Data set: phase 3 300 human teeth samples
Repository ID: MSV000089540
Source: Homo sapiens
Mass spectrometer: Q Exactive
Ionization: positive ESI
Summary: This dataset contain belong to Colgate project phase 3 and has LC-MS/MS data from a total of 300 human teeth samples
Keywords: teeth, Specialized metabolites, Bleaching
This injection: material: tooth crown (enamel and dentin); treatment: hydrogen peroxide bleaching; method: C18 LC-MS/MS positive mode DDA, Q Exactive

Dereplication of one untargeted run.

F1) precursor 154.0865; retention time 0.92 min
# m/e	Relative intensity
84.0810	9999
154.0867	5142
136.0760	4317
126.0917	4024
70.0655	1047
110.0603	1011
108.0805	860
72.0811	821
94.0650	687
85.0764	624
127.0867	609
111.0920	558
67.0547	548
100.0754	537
Composition C8H12NO2+; not identified further. Estimated probability 1.00.
Annotated peaks: 67.0547 C5H7+; 70.0655 C4H8N+; 72.0811 C4H10N+; 84.0810 C5H10N+; 94.0650 C6H8N+; 100.0754 C5H10NO+; 108.0805 C7H10N+; 110.0603 C6H8NO+; 126.0917 C7H12NO+; 136.0760 C8H10NO+; 154.0867 C8H12NO2+ (precursor)

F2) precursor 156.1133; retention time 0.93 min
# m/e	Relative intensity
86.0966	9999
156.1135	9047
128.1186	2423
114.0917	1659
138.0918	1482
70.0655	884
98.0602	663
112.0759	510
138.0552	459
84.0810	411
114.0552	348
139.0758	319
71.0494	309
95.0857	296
C7H14N3O+; most likely C7H13N3O as [M+H]+. No structure assigned. Estimated probability 0.95.
Possible structures for C7H13N3O [M+H]+ (probability): 23% 2-amino-4-(2-methylpropyl)-1,4-dihydroimidazol-5-one, CC(C)CC1N=C(N)NC1=O; 8% 2-amino-4-butyl-1,4-dihydroimidazol-5-one, CCCCC1N=C(N)NC1=O; 4% 4-imino-5-(2-methylpropyl)imidazolidin-2-one, CC(C)CC1NC(=O)NC1=N; 65% not listed
Annotated peaks: 70.0655 C4H8N+; 84.0810 C5H10N+; 86.0966 C5H12N+; 98.0602 C5H8NO+; 112.0759 C6H10NO+; 114.0917 C6H12NO+; 128.1186 C6H14N3+; 156.1135 C7H14N3O+ (precursor)

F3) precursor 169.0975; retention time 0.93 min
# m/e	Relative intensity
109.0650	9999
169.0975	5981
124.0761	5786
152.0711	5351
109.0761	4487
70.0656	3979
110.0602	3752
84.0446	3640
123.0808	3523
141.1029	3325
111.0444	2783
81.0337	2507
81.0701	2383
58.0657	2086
C8H13N2O2+; most likely C8H12N2O2 as [M+H]+. No structure assigned. Estimated probability 0.84.
Possible structures for C8H12N2O2 [M+H]+ (probability): 16% Cyclo(-Ala-Pro), CC1N=C(O)C2CCCN2C1=O; 84% not listed
Annotated peaks: 58.0657 C3H8N+; 70.0656 C4H8N+; 81.0337 C5H5O+; 81.0701 C6H9+; 84.0446 C4H6NO+; 109.0650 C7H9O+; 109.0761 C6H9N2+; 110.0602 C6H8NO+; 111.0444 C6H7O2+; 124.0761 C7H10NO+; 141.1029 C7H13N2O+; 152.0711 C8H10NO2+; 169.0975 C8H13N2O2+ (precursor)

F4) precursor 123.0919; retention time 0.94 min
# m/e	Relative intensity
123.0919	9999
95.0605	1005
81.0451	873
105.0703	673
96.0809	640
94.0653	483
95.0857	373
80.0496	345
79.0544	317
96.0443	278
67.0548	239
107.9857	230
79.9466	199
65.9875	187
Composition C7H11N2+; not identified further. Estimated probability 0.99.
Annotated peaks: 67.0548 C5H7+; 79.0544 C6H7+; 80.0496 C5H6N+; 81.0451 C4H5N2+; 94.0653 C6H8N+; 95.0605 C5H7N2+; 96.0809 C6H10N+; 123.0919 C7H11N2+ (precursor)

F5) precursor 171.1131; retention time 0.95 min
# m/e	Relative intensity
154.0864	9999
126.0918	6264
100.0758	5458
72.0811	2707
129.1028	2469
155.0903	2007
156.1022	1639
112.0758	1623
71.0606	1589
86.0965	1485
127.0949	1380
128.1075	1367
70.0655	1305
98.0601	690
Composition C8H15N2O2+; not identified further. Estimated probability 1.00.
Annotated peaks: 70.0655 C4H8N+; 71.0606 C3H7N2+; 72.0811 C4H10N+; 86.0965 C5H12N+; 98.0601 C5H8NO+; 100.0758 C5H10NO+; 112.0758 C6H10NO+; 126.0918 C7H12NO+; 128.1075 C7H14NO+; 129.1028 C6H13N2O+; 154.0864 C8H12NO2+

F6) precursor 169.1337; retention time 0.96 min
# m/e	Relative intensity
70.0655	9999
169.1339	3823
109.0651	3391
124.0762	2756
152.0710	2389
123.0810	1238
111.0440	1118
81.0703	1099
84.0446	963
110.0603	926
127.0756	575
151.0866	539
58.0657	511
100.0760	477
Composition C9H17N2O+; not identified further. Estimated probability 1.00.
Annotated peaks: 58.0657 C3H8N+; 70.0655 C4H8N+; 81.0703 C6H9+; 84.0446 C4H6NO+; 100.0760 C5H10NO+; 109.0651 C7H9O+; 110.0603 C6H8NO+; 123.0810 C8H11O+; 124.0762 C7H10NO+; 169.1339 C9H17N2O+ (precursor)

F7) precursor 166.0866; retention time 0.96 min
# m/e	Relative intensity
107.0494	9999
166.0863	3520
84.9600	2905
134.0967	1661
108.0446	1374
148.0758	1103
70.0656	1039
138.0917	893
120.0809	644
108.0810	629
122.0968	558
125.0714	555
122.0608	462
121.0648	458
Composition C9H12NO2+; not identified further. Estimated probability 1.00.
Annotated peaks: 70.0656 C4H8N+; 107.0494 C7H7O+; 108.0446 C6H6NO+; 108.0810 C7H10N+; 120.0809 C8H10N+; 121.0648 C8H9O+; 122.0608 C7H8NO+; 122.0968 C8H12N+; 138.0917 C8H12NO+; 148.0758 C9H10NO+; 166.0863 C9H12NO2+ (precursor)

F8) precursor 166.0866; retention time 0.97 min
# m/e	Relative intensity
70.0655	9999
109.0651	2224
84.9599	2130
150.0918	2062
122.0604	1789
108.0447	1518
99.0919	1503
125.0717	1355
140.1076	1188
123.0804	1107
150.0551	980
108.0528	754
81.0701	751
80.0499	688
Composition C9H12NO2+; not identified further. Estimated probability 0.99.
Annotated peaks: 70.0655 C4H8N+; 80.0499 C5H6N+; 81.0701 C6H9+; 108.0447 C6H6NO+; 109.0651 C7H9O+; 122.0604 C7H8NO+; 123.0804 C8H11O+; 150.0551 C8H8NO2+
